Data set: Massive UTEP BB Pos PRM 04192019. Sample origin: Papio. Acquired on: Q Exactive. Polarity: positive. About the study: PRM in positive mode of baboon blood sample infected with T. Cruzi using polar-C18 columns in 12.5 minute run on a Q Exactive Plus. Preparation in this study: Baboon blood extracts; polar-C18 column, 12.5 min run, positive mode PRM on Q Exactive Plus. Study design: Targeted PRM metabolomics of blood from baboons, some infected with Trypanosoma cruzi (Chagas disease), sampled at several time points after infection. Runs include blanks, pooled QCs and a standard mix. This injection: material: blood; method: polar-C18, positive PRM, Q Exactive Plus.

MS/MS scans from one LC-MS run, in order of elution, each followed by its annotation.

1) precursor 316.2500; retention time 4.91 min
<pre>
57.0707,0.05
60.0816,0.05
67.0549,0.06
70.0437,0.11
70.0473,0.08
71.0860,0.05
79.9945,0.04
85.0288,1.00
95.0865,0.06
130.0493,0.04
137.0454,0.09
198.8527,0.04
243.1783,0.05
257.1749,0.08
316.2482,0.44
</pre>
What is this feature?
Ion formula C17H34NO4+; adduct and structure open.
Assigned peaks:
- 57.0707: C4H9+
- 60.0816: C3H10N+
- 67.0549: C5H7+
- 71.0860: C5H11+
- 85.0288: C4H5O2+
- 95.0865: C7H11+
- 130.0493: C5H8NO3+ (loss of C12H26O)
- 257.1749: C14H25O4+ (loss of C3H9N)
- 316.2482: precursor

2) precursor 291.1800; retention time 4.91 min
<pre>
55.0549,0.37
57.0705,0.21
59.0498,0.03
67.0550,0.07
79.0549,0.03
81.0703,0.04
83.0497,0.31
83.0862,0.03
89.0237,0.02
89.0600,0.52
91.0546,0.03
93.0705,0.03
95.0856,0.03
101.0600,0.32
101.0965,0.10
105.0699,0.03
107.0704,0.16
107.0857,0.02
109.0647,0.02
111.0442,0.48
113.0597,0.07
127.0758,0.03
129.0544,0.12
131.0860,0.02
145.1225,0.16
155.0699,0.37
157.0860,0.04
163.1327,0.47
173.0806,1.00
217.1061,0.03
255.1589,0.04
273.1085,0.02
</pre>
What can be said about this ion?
C14H27O6+; most likely C14H26O6 as [M+H]+. No structure assigned.
Possible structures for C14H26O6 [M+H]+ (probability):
- 6-[2-(2-butoxyethoxy)ethoxy]-6-oxohexanoic acid, CCCCOCCOCCOC(=O)CCCCC(=O)O (0.46)
- something else (0.54)
Assigned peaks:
- 55.0549: C4H7+
- 57.0705: C4H9+
- 67.0550: C5H7+
- 83.0497: C5H7O+
- 89.0600: C4H9O2+
- 101.0600: C5H9O2+ (loss of C9H18O4)
- 101.0965: C6H13O+ (loss of C8H14O5)
- 107.0704: C4H11O3+ (loss of C10H16O3)
- 111.0442: C6H7O2+ (loss of C8H20O4)
- 113.0597: C6H9O2+ (loss of C8H18O4)
- 129.0544: C6H9O3+ (loss of C8H18O3)
- 145.1225: C8H17O2+ (loss of C6H10O4)
- 155.0699: C8H11O3+ (loss of C6H16O3)
- 163.1327: C8H19O3+ (loss of C6H8O3)
- 173.0806: C8H13O4+ (loss of C6H14O2)

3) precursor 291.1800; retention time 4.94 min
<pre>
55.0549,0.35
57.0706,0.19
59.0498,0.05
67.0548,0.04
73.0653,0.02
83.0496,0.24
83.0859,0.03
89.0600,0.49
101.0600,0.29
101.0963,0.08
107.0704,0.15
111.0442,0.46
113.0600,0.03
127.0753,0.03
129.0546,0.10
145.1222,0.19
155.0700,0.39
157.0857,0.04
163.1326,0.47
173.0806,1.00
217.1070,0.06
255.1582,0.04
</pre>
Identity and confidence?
C14H27O6+; most likely C14H26O6 as [M+H]+. No structure assigned.
Possible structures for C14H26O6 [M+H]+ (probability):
- 6-[2-(2-butoxyethoxy)ethoxy]-6-oxohexanoic acid, CCCCOCCOCCOC(=O)CCCCC(=O)O (0.46)
- something else (0.54)
Assigned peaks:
- 55.0549: C4H7+
- 57.0706: C4H9+
- 59.0498: C3H7O+
- 83.0496: C5H7O+
- 89.0600: C4H9O2+
- 101.0600: C5H9O2+ (loss of C9H18O4)
- 101.0963: C6H13O+ (loss of C8H14O5)
- 107.0704: C4H11O3+ (loss of C10H16O3)
- 111.0442: C6H7O2+ (loss of C8H20O4)
- 129.0546: C6H9O3+ (loss of C8H18O3)
- 145.1222: C8H17O2+ (loss of C6H10O4)
- 155.0700: C8H11O3+ (loss of C6H16O3)
- 157.0857: C8H13O3+ (loss of C6H14O3)
- 163.1326: C8H19O3+ (loss of C6H8O3)
- 173.0806: C8H13O4+ (loss of C6H14O2)
- 217.1070: C10H17O5+ (loss of C4H10O)
- 255.1582: C14H23O4+ (loss of 2 H2O)

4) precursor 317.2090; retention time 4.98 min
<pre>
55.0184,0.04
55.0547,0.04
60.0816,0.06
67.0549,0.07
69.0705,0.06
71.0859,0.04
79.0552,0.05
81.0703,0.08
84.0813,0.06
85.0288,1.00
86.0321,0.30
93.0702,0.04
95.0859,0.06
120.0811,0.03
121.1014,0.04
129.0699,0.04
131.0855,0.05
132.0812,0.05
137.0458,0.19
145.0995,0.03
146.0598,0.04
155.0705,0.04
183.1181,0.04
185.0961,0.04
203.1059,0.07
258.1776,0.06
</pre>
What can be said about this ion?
Ion formula C20H29O3+; adduct and structure open.
Assigned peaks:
- 55.0184: C3H3O+
- 67.0549: C5H7+
- 69.0705: C5H9+
- 71.0859: C5H11+
- 79.0552: C6H7+
- 81.0703: C6H9+
- 85.0288: C4H5O2+
- 93.0702: C7H9+
- 95.0859: C7H11+
- 121.1014: C9H13+ (loss of C11H16O3)
- 131.0855: C10H11+ (loss of C10H18O3)
- 185.0961: C13H13O+ (loss of C7H16O2)
- 203.1059: C13H15O2+ (loss of C7H14O)

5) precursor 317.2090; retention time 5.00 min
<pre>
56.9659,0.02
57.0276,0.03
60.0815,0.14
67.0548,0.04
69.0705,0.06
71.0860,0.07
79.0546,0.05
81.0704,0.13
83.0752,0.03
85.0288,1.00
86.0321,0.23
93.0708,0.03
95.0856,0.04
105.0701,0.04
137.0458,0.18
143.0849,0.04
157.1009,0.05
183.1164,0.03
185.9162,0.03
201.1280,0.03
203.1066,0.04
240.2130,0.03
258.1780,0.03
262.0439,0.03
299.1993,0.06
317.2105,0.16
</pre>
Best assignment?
Ion formula C20H29O3+; adduct and structure open.
Assigned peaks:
- 69.0705: C5H9+
- 71.0860: C5H11+
- 79.0546: C6H7+
- 81.0704: C6H9+
- 85.0288: C4H5O2+
- 95.0856: C7H11+
- 105.0701: C8H9+
- 143.0849: C11H11+ (loss of C9H18O3)
- 157.1009: C12H13+ (loss of C8H16O3)
- 203.1066: C13H15O2+ (loss of C7H14O)
- 299.1993: C20H27O2+ (loss of H2O)
- 317.2105: precursor

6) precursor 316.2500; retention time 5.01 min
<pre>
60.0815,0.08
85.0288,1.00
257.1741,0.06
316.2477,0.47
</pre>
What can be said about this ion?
C17H33NO4, seen as [M+H]+: CAR 10:0. Branching and the place of the chain on the backbone are not determined.
Assigned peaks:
- 60.0815: C3H10N+
- 85.0288: C4H5O2+
- 257.1741: C14H25O4+ (loss of C3H9N)
- 316.2477: precursor

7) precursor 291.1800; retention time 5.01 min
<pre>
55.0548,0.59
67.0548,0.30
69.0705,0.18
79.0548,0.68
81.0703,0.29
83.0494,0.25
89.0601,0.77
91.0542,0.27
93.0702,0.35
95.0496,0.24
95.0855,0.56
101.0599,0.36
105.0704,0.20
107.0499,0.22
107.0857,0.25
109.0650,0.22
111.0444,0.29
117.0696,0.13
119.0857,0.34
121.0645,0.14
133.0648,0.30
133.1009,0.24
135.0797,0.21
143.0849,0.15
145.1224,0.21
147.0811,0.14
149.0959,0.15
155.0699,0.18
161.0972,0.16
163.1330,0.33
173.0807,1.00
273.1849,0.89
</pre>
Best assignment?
C14H27O6+; most likely C14H26O6 as [M+H]+. No structure assigned.
Possible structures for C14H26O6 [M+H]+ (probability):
- 6-[2-(2-butoxyethoxy)ethoxy]-6-oxohexanoic acid, CCCCOCCOCCOC(=O)CCCCC(=O)O (0.18)
- something else (0.82)
Assigned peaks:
- 55.0548: C4H7+
- 67.0548: C5H7+
- 69.0705: C5H9+
- 79.0548: C6H7+
- 81.0703: C6H9+
- 83.0494: C5H7O+
- 89.0601: C4H9O2+
- 91.0542: C7H7+
- 93.0702: C7H9+ (loss of C7H18O6)
- 95.0496: C6H7O+ (loss of C8H20O5)
- 95.0855: C7H11+ (loss of C7H16O6)
- 101.0599: C5H9O2+ (loss of C9H18O4)
- 105.0704: C8H9+ (loss of C6H18O6)
- 107.0499: C7H7O+ (loss of C7H20O5)
- 107.0857: C8H11+ (loss of C6H16O6)
- 109.0650: C7H9O+ (loss of C7H18O5)
- 111.0444: C6H7O2+ (loss of C8H20O4)
- 117.0696: C9H9+ (loss of C5H18O6)
- 119.0857: C9H11+ (loss of C5H16O6)
- 121.0645: C8H9O+ (loss of C6H18O5)
- 133.0648: C9H9O+ (loss of C5H18O5)
- 133.1009: C10H13+ (loss of C4H14O6)
- 135.0797: C9H11O+ (loss of C5H16O5)
- 143.0849: C11H11+ (loss of C3H16O6)
- 145.1224: C8H17O2+ (loss of C6H10O4)
- 147.0811: C10H11O+ (loss of C4H16O5)
- 149.0959: C10H13O+ (loss of C4H14O5)
- 155.0699: C8H11O3+ (loss of C6H16O3)
- 161.0972: C11H13O+ (loss of C3H14O5)
- 163.1330: C8H19O3+ (loss of C6H8O3)
- 173.0807: C8H13O4+ (loss of C6H14O2)

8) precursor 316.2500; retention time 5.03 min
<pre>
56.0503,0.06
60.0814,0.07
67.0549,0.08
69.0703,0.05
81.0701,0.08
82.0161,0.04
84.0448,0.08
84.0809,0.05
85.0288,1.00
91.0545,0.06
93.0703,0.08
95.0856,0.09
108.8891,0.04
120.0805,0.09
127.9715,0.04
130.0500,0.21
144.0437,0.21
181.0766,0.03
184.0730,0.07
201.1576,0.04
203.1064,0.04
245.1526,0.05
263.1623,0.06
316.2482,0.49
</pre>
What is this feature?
Ion formula C17H34NO4+; adduct and structure open.
Assigned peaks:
- 56.0503: C3H6N+
- 60.0814: C3H10N+
- 67.0549: C5H7+
- 69.0703: C5H9+
- 81.0701: C6H9+
- 84.0448: C4H6NO+
- 84.0809: C5H10N+
- 85.0288: C4H5O2+
- 91.0545: C7H7+
- 93.0703: C7H9+
- 95.0856: C7H11+
- 120.0805: C8H10N+ (loss of C9H24O4)
- 130.0500: C5H8NO3+ (loss of C12H26O)
- 316.2482: precursor

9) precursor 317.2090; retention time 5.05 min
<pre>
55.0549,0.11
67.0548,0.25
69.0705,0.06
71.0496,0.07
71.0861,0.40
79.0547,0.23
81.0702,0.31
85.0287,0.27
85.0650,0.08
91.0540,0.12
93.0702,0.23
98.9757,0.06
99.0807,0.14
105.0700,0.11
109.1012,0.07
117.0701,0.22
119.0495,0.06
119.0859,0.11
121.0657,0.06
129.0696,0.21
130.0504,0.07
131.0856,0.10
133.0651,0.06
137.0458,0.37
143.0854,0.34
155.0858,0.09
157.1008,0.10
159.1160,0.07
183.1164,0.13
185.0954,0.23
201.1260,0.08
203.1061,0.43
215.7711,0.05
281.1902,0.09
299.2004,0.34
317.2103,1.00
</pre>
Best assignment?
Ion formula C20H29O3+; adduct and structure open.
Assigned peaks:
- 55.0549: C4H7+
- 67.0548: C5H7+
- 69.0705: C5H9+
- 71.0496: C4H7O+
- 71.0861: C5H11+
- 79.0547: C6H7+
- 81.0702: C6H9+
- 85.0287: C4H5O2+
- 85.0650: C5H9O+
- 91.0540: C7H7+
- 93.0702: C7H9+
- 99.0807: C6H11O+
- 105.0700: C8H9+
- 109.1012: C8H13+
- 117.0701: C9H9+
- 119.0495: C8H7O+ (loss of C12H22O2)
- 119.0859: C9H11+ (loss of C11H18O3)
- 121.0657: C8H9O+ (loss of C12H20O2)
- 129.0696: C10H9+ (loss of C10H20O3)
- 131.0856: C10H11+ (loss of C10H18O3)
- 133.0651: C9H9O+ (loss of C11H20O2)
- 143.0854: C11H11+ (loss of C9H18O3)
- 155.0858: C12H11+ (loss of C8H18O3)
- 157.1008: C12H13+ (loss of C8H16O3)
- 159.1160: C12H15+ (loss of C8H14O3)
- 183.1164: C14H15+ (loss of C6H14O3)
- 185.0954: C13H13O+ (loss of C7H16O2)
- 203.1061: C13H15O2+ (loss of C7H14O)
- 281.1902: C20H25O+ (loss of 2 H2O)
- 299.2004: C20H27O2+ (loss of H2O)
- 317.2103: precursor

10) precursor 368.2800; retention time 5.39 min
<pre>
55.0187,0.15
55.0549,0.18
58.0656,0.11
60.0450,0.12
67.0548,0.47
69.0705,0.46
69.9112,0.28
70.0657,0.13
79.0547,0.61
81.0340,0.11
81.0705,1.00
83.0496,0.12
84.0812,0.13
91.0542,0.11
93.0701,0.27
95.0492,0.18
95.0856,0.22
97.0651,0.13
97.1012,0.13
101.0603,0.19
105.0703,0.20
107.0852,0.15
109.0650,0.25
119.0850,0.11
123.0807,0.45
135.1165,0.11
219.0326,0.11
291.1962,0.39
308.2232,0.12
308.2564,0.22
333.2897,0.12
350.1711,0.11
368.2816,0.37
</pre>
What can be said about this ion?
Ion formula C21H38NO4+; adduct and structure open.
Assigned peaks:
- 55.0187: C3H3O+
- 55.0549: C4H7+
- 58.0656: C3H8N+
- 60.0450: C2H6NO+
- 67.0548: C5H7+
- 69.0705: C5H9+
- 70.0657: C4H8N+
- 79.0547: C6H7+
- 81.0340: C5H5O+
- 81.0705: C6H9+
- 83.0496: C5H7O+
- 84.0812: C5H10N+
- 91.0542: C7H7+
- 93.0701: C7H9+
- 95.0492: C6H7O+
- 95.0856: C7H11+
- 97.0651: C6H9O+
- 97.1012: C7H13+
- 101.0603: C5H9O2+
- 105.0703: C8H9+
- 107.0852: C8H11+
- 109.0650: C7H9O+
- 119.0850: C9H11+
- 123.0807: C8H11O+
- 135.1165: C10H15+
- 291.1962: C18H27O3+ (loss of C3H11NO)
- 308.2232: C18H30NO3+ (loss of C3H8O)
- 308.2564: C19H34NO2+ (loss of C2H4O2)
- 368.2816: precursor

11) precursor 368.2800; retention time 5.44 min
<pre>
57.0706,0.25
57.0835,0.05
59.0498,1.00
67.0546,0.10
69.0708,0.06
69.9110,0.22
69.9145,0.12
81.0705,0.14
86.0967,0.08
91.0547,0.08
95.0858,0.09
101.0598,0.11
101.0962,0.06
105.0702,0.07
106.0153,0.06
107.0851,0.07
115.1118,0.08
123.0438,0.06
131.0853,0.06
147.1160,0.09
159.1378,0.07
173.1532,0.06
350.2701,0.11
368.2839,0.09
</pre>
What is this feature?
Tentative composition C21H38NO4+.
Assigned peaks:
- 57.0706: C4H9+
- 59.0498: C3H7O+
- 67.0546: C5H7+
- 69.0708: C5H9+
- 81.0705: C6H9+
- 86.0967: C5H12N+
- 91.0547: C7H7+
- 95.0858: C7H11+
- 101.0598: C5H9O2+
- 101.0962: C6H13O+
- 105.0702: C8H9+
- 107.0851: C8H11+
- 115.1118: C7H15O+
- 123.0438: C7H7O2+
- 131.0853: C10H11+
- 147.1160: C11H15+
- 159.1378: C9H19O2+
- 173.1532: C10H21O2+ (loss of C11H17NO2)
- 350.2701: C21H36NO3+ (loss of H2O)
- 368.2839: precursor

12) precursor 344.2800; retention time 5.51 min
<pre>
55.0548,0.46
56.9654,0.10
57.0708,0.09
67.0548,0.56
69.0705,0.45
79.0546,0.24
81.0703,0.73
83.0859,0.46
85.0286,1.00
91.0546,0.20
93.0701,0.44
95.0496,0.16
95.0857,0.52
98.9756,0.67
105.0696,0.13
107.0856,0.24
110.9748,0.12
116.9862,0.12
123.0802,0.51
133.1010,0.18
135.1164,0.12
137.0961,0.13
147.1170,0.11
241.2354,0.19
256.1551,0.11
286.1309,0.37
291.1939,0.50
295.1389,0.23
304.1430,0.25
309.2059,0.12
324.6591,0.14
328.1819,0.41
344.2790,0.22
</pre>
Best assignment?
Ion formula C19H38NO4+; adduct and structure open.
Assigned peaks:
- 55.0548: C4H7+
- 57.0708: C4H9+
- 67.0548: C5H7+
- 69.0705: C5H9+
- 79.0546: C6H7+
- 81.0703: C6H9+
- 83.0859: C6H11+
- 85.0286: C4H5O2+
- 91.0546: C7H7+
- 93.0701: C7H9+
- 95.0496: C6H7O+
- 95.0857: C7H11+
- 105.0696: C8H9+
- 107.0856: C8H11+
- 123.0802: C8H11O+
- 133.1010: C10H13+
- 135.1164: C10H15+
- 137.0961: C9H13O+
- 147.1170: C11H15+ (loss of C8H23NO4)
- 344.2790: precursor

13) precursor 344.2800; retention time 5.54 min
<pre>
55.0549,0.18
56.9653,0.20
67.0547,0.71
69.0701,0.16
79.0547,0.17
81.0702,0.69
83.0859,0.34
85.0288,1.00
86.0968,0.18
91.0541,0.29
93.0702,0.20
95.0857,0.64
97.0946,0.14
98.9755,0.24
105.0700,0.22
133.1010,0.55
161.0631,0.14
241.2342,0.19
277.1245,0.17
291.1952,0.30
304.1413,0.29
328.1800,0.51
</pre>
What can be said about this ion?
Ion formula C19H38NO4+; adduct and structure open.
Assigned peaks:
- 55.0549: C4H7+
- 67.0547: C5H7+
- 69.0701: C5H9+
- 79.0547: C6H7+
- 81.0702: C6H9+
- 83.0859: C6H11+
- 85.0288: C4H5O2+
- 86.0968: C5H12N+
- 91.0541: C7H7+
- 93.0702: C7H9+
- 95.0857: C7H11+
- 105.0700: C8H9+
- 133.1010: C10H13+

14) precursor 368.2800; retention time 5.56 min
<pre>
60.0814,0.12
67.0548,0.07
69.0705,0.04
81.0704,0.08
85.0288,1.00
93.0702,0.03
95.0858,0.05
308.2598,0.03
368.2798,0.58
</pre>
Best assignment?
Ion formula C21H38NO4+; adduct and structure open.
Assigned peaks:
- 60.0814: C3H10N+
- 67.0548: C5H7+
- 81.0704: C6H9+
- 85.0288: C4H5O2+
- 95.0858: C7H11+
- 368.2798: precursor

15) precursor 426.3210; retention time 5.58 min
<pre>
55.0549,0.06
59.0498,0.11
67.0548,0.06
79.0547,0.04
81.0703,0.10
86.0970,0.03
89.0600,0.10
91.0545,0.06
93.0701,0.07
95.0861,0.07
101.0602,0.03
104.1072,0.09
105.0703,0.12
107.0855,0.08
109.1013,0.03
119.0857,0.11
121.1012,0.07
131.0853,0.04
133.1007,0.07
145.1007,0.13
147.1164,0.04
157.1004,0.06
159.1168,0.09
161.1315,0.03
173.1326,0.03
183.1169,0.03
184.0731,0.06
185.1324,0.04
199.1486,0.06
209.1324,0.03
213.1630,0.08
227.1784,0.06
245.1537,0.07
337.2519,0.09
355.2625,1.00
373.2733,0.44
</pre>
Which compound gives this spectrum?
Ion formula C24H44NO5+; adduct and structure open.
Assigned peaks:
- 55.0549: C4H7+
- 59.0498: C3H7O+
- 67.0548: C5H7+
- 81.0703: C6H9+
- 91.0545: C7H7+
- 93.0701: C7H9+
- 95.0861: C7H11+
- 105.0703: C8H9+
- 107.0855: C8H11+
- 119.0857: C9H11+
- 121.1012: C9H13+
- 133.1007: C10H13+
- 145.1007: C11H13+
- 157.1004: C12H13+
- 159.1168: C12H15+
- 199.1486: C15H19+
- 213.1630: C16H21+
- 227.1784: C17H23+ (loss of C7H21NO5)
- 337.2519: C24H33O+ (loss of H11NO4)
- 355.2625: C24H35O2+ (loss of H9NO3)
- 373.2733: C24H37O3+ (loss of 2 H2O + NH3)

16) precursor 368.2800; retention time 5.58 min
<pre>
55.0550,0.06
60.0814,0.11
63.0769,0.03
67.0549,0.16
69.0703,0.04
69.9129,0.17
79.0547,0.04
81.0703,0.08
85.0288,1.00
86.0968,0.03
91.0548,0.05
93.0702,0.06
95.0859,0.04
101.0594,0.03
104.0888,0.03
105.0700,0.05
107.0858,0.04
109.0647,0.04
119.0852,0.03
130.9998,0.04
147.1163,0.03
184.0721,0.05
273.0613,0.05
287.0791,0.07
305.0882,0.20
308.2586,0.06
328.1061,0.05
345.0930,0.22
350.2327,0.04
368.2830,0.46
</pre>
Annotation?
Ion formula C21H38NO4+; adduct and structure open.
Assigned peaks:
- 55.0550: C4H7+
- 60.0814: C3H10N+
- 67.0549: C5H7+
- 79.0547: C6H7+
- 81.0703: C6H9+
- 85.0288: C4H5O2+
- 91.0548: C7H7+
- 93.0702: C7H9+
- 95.0859: C7H11+
- 105.0700: C8H9+
- 107.0858: C8H11+
- 109.0647: C7H9O+
- 308.2586: C19H34NO2+ (loss of C2H4O2)
- 368.2830: precursor

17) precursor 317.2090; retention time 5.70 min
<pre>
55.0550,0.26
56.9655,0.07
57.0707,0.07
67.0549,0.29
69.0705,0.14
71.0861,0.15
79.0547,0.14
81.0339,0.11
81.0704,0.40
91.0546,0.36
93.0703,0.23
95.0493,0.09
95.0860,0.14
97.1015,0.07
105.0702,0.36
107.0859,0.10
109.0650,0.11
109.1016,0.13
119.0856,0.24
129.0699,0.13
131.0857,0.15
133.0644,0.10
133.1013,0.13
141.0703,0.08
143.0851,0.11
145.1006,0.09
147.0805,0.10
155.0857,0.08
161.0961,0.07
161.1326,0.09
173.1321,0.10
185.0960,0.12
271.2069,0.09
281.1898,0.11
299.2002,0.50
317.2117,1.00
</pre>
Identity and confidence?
Level 3: related to the [M+H-H2O]+ ion of Prostaglandin A1, CCCCCC(O)C=CC1C=CC(=O)C1CCCCCCC(=O)O, with -H2 (-2.0157 Da). 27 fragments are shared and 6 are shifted. That gives C20H29O3+. Treat the relationship as a lead only.
Assigned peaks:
- 55.0550: C4H7+
- 57.0707: C4H9+
- 67.0549: C5H7+
- 69.0705: C5H9+
- 79.0547: C6H7+
- 81.0704: C6H9+
- 91.0546: C7H7+
- 93.0703: C7H9+
- 95.0493: C6H7O+
- 95.0860: C7H11+
- 105.0702: C8H9+
- 107.0859: C8H11+
- 109.0650: C7H9O+
- 109.1016: C8H13+
- 119.0856: C9H11+ (loss of C11H18O3)
- 129.0699: C10H9+ (loss of C10H20O3)
- 131.0857: C10H11+ (loss of C10H18O3)
- 133.0644: C9H9O+ (loss of C11H20O2)
- 133.1013: C10H13+ (loss of C10H16O3)
- 141.0703: C11H9+ (loss of C9H20O3)
- 143.0851: C11H11+ (loss of C9H18O3)
- 145.1006: C11H13+ (loss of C9H16O3)
- 147.0805: C10H11O+ (loss of C10H18O2)
- 155.0857: C12H11+ (loss of C8H18O3)
- 161.0961: C11H13O+ (loss of C9H16O2)
- 161.1326: C12H17+ (loss of C8H12O3)
- 173.1321: C13H17+ (loss of C7H12O3)
- 185.0960: C13H13O+ (loss of C7H16O2)
- 271.2069: C19H27O+ (loss of CH2O2)
- 281.1898: C20H25O+ (loss of 2 H2O)
- 299.2002: C20H27O2+ (loss of H2O)
- 317.2117: precursor

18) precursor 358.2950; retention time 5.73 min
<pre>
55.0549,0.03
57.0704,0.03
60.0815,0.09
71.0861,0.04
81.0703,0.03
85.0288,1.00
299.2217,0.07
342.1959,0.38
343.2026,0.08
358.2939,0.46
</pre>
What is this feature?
CAR 13:0, C20H39NO4, [M+H]+; acylcarnitine by its class-specific fragments.
Assigned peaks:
- 60.0815: C3H10N+
- 85.0288: C4H5O2+
- 299.2217: C17H31O4+ (loss of C3H9N)
- 358.2939: precursor
